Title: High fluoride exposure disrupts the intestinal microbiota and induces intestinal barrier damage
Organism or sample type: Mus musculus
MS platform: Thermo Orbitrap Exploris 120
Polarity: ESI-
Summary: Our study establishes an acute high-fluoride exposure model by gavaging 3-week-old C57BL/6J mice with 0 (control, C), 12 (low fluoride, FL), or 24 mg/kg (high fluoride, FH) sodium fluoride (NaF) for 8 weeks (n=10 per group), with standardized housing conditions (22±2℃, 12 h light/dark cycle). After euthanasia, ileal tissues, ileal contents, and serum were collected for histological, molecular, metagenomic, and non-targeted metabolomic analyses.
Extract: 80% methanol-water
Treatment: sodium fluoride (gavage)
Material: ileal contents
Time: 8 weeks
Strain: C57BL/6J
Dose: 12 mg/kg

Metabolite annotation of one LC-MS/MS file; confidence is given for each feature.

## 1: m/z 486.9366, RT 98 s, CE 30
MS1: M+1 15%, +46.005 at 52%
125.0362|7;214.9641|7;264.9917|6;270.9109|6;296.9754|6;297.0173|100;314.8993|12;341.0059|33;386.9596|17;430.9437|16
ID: Unassigned.

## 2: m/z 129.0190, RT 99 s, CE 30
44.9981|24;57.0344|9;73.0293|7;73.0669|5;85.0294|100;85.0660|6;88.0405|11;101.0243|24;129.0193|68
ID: C5H5O4-; most likely C5H6O4 as [M-H]-. No structure assigned. Confidence 0.95.
Peaks: 129.0193: C5H5O4- precursor | 101.0243: C4H5O3- (loss of CO) | 85.0294: C4H5O2- (loss of CO2) | 73.0293: C3H5O2- (loss of C2O2) | 57.0344: C3H5O- (loss of C2O3) | 44.9981: CHO2- (loss of C4H4O2)
Chance of each structure for C5H6O4 [M-H]-: Citraconic acid, CC(=CC(=O)O)C(=O)O, p=0.33 | 2-methyl-3,4-dioxobutanoic acid, CC(C(=O)O)C(=O)C=O, p=0.07 | O=C1CCC(C(=O)O)O1, p=0.04 | 2,5-dioxopentanoic acid, O=CCCC(=O)C(=O)O, p=0.04 | not listed, p=0.52

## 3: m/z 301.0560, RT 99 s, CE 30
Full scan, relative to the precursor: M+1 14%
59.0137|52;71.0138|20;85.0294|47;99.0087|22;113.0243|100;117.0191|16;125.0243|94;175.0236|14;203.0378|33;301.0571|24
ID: C12H13O9-; most likely C12H14O9 as [M-H]-. No structure assigned. Confidence 0.98.
Peaks: 301.0571: C12H13O9- precursor | 175.0236: C6H7O6- (loss of C6H6O3) | 125.0243: C6H5O3- (loss of C6H8O6) | 117.0191: C4H5O4- (loss of C8H8O5) | 113.0243: C5H5O3- (loss of C7H8O6) | 99.0087: C4H3O3- | 85.0294: C4H5O2- | 71.0138: C3H3O2- | 59.0137: C2H3O2-
Chance of each structure for C12H14O9 [M-H]-: O=C(O)C1OC(Oc2ccc(O)cc2O)C(O)C(O)C1O, p=0.11 | O=C(O)C1OC(Oc2cc(O)cc(O)c2)C(O)C(O)C1O, p=0.08 | Cc1occc(=O)c1OC1OC(C(=O)O)C(O)C(O)C1O (in silico), p=0.03 | not listed, p=0.78

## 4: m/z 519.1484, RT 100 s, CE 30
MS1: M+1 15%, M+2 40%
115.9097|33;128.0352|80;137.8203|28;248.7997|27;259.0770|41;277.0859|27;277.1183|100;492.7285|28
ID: Unassigned.

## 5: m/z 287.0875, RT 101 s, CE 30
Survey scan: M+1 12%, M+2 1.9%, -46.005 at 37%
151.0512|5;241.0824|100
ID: Ion formula C11H15N2O7-; adduct and structure open. Confidence 1.00.
Peaks: 241.0824: C10H13N2O5- (loss of CH2O2) | 151.0512: C7H7N2O2- (loss of C4H8O5)
